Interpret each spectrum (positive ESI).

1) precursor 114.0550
[72.044, 100] "C3H6NO+"|[114.055, 24] "precursor"|[55.018, 20] "C3H3O+"|[60.045, 11] "C2H6NO+"|[69.070, 9]|[79.054, 8]|[69.034, 6] "C4H5O+"|[96.081, 5]|[86.060, 4] "C4H8NO+"|[97.065, 3]|[72.937, 3]|[67.054, 3]|[73.048, 2]|[68.050, 2]
Identity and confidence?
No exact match. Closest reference: 5,6-Dihydrouracil, O=C1CCNC(=O)N1 ([M+H]+ 115.0502), shifted by -0.9952 (+CH -N). Formula C5H7NO2, [M+H]+. Treat the relationship as a lead only. Observed at 3.4 min.

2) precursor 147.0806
[147.080, 100] "precursor"|[119.086, 32] "C9H11+"|[91.054, 29] "C7H7+"|[129.070, 7] "C10H9+"|[55.018, 6] "C3H3O+"|[107.049, 5] "C7H7O+"|[117.070, 4] "C9H9+"|[118.065, 4]|[105.070, 4] "C8H9+"|[132.057, 3] "C9H8O+•"|[120.089, 3]|[119.049, 3] "C8H7O+"|[79.054, 3] "C6H7+"|[123.964, 2]
Which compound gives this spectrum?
The ion is C10H11O+. (p = 1.00). Observed at 3.4 min.

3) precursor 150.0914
[150.091, 100] "precursor"|[106.065, 16] "C7H8N+"|[87.004, 10]|[105.070, 9] "C8H9+"|[133.065, 8] "C9H9O+"|[122.096, 6] "C8H12N+"|[105.034, 6] "C7H5O+"|[95.049, 5] "C6H7O+"|[95.086, 4] "C7H11+"|[123.080, 4] "C8H11O+"|[79.054, 4] "C6H7+"|[93.070, 4] "C7H9+"|[55.018, 4] "C3H3O+"|[110.020, 4]
Identity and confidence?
The ion is C9H12NO+. (p = 0.99). Observed at 3.4 min.

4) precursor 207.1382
[207.138, 100] "precursor"|[149.096, 74] "C10H13O+"|[177.088, 65]|[189.127, 62] "C13H17O+"|[125.096, 52] "C8H13O+"|[84.960, 49]|[123.081, 33] "C8H11O+"|[143.997, 32]|[119.086, 24] "C9H11+"|[107.086, 22] "C8H11+"|[147.081, 21] "C10H11O+"|[151.075, 21] "C9H11O2+"|[161.133, 19] "C12H17+"|[165.091, 14] "C10H13O2+"
Annotation?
The ion is C13H19O2+. (p = 0.96). Observed at 3.4 min.
Possible structures for C13H18O2 [M+H]+ (probability): CC1=CCC2(O1)C(C)=CC(=O)CC2(C)C (0.08); 3,5,5-trimethyl-4-[(E)-3-oxobut-1-enyl]cyclohex-3-en-1-one, CC(=O)C=CC1=C(C)CC(=O)CC1(C)C (0.05); 4-Oxo-b-ionone, CC(=O)C=CC1=C(C)C(=O)CCC1(C)C (0.03); not listed (0.84)

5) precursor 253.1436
[235.133, 100] "C14H19O3+"|[217.122, 64] "C14H17O2+"|[163.075, 46] "C10H11O2+"|[207.138, 41] "C13H19O2+"|[189.128, 37] "C13H17O+"|[213.160, 17]|[121.065, 16] "C8H9O+"|[253.143, 16] "precursor"|[117.070, 14] "C9H9+"|[119.086, 14] "C9H11+"|[171.117, 13] "C13H15+"|[199.112, 12] "C14H15O+"|[147.117, 11] "C11H15+"|[109.065, 10] "C7H9O+"
Identity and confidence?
The ion is C14H21O4+. (p = 1.00). Observed at 3.5 min.

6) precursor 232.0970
[214.086, 100] "C13H12NO2+"|[186.091, 20] "C12H12NO+"|[155.036, 16]|[205.086, 9] "C12H13O3+"|[191.070, 9] "C11H11O3+"|[232.097, 8] "precursor"|[215.089, 7]|[164.041, 7]|[86.096, 6]|[187.075, 6] "C12H11O2+"|[196.076, 5] "C13H10NO+"|[185.071, 5]|[172.076, 4]|[177.091, 4]
Annotation?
Likely formula C13H13NO3 ([M+H]+, ion C13H14NO3+). (p = 0.80). Observed at 3.5 min.

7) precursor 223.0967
[181.086, 100] "C10H13O3+"|[223.096, 15] "precursor"|[135.080, 13] "C9H11O+"|[177.091, 8] "C11H13O2+"|[178.086, 6]|[182.090, 5]|[205.086, 5] "C12H13O3+"|[163.075, 4] "C10H11O2+"|[72.081, 4]|[180.102, 4]|[117.070, 3]|[149.096, 3]|[119.049, 3]|[150.091, 3]
What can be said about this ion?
Likely formula C12H14O4 ([M+H]+, ion C12H15O4+). (p = 0.81). Observed at 3.5 min.

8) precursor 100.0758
[100.076, 100] "precursor"|[83.049, 35] "C5H7O+"|[57.070, 35] "C4H9+"|[55.055, 34] "C4H7+"|[72.081, 2] "C4H10N+"|[58.029, 1]|[82.065, 1]|[69.034, 1]|[84.052, 1]|[56.058, 1]|[58.074, 1]|[53.003, 1]|[53.039, 1]
Which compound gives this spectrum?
The ion is C5H10NO+. (p = 1.00). Observed at 3.5 min.

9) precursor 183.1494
[72.081, 100] "C4H10N+"|[100.076, 64] "C5H10NO+"|[57.070, 22] "C4H9+"|[156.138, 16] "C9H18NO+"|[83.049, 5] "C5H7O+"|[73.084, 3]|[101.079, 3]|[183.149, 2] "precursor"|[85.065, 2]|[55.055, 2]
Identity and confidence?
The ion is C10H19N2O+. (p = 1.00). Observed at 3.5 min.

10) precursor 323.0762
[261.076, 100] "C14H13O5+"|[219.065, 85] "C12H11O4+"|[263.055, 39] "C13H11O6+"|[243.065, 29] "C14H11O4+"|[305.065, 24] "C15H13O7+"|[269.045, 22] "C15H9O5+"|[245.045, 16] "C13H9O5+"|[191.070, 15] "C11H11O3+"|[213.055, 15] "C13H9O3+"|[262.079, 9]|[274.998, 9]|[217.086, 8] "C13H13O3+"|[220.069, 7]|[287.055, 7] "C15H11O6+"
What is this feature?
Likely formula C15H14O8 ([M+H]+, ion C15H15O8+). (p = 0.99). Observed at 3.5 min.
Possible structures for C15H14O8 [M+H]+ (probability): COc1cc(O)c(C(=O)O)c(C2=CC(=O)OC2(C)CC(=O)O)c1 (0.32); COc1cc(O)c2c(c1)C1(CC(=O)O)OC(=O)CC1(C)OC2=O (0.08); COc1cc(O)c2c(c1)C(=CC(=O)O)C(C)(CC(=O)O)OC2=O (0.06); not listed (0.54)

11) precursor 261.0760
[261.076, 100] "precursor"|[217.086, 66] "C13H13O3+"|[243.065, 28] "C14H11O4+"|[233.081, 23] "C13H13O4+"|[215.070, 14] "C13H11O3+"|[219.065, 13] "C12H11O4+"|[187.075, 8] "C12H11O2+"|[191.070, 8] "C11H11O3+"|[218.089, 5]|[199.075, 4] "C13H11O2+"|[189.091, 4] "C12H13O2+"|[214.086, 3]|[205.086, 3] "C12H13O3+"|[186.055, 2]
Identity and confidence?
The ion is C14H13O5+. (p = 1.00). Observed at 3.6 min.

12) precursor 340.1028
[261.076, 100] "C14H13O5+"|[305.066, 65] "C15H13O7+"|[219.065, 45] "C12H11O4+"|[263.055, 31] "C13H11O6+"|[269.045, 17] "C15H9O5+"|[243.065, 17] "C14H11O4+"|[323.076, 12] "C15H15O8+"|[245.045, 8] "C13H9O5+"|[298.075, 8]|[262.079, 8]|[287.055, 7] "C15H11O6+"|[252.069, 7]|[217.086, 7] "C13H13O3+"|[213.054, 6] "C13H9O3+"
Identity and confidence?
The ion is C15H18NO8+. (p = 1.00). Observed at 3.6 min.

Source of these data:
Sample origin: Alternaria
Instrument: Q Exactive
Material: fungal culture extract
Method: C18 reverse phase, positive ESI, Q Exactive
Extract: ethyl acetate
Time: 3 weeks
Title: Chemical and Genetic Fungal Diversity
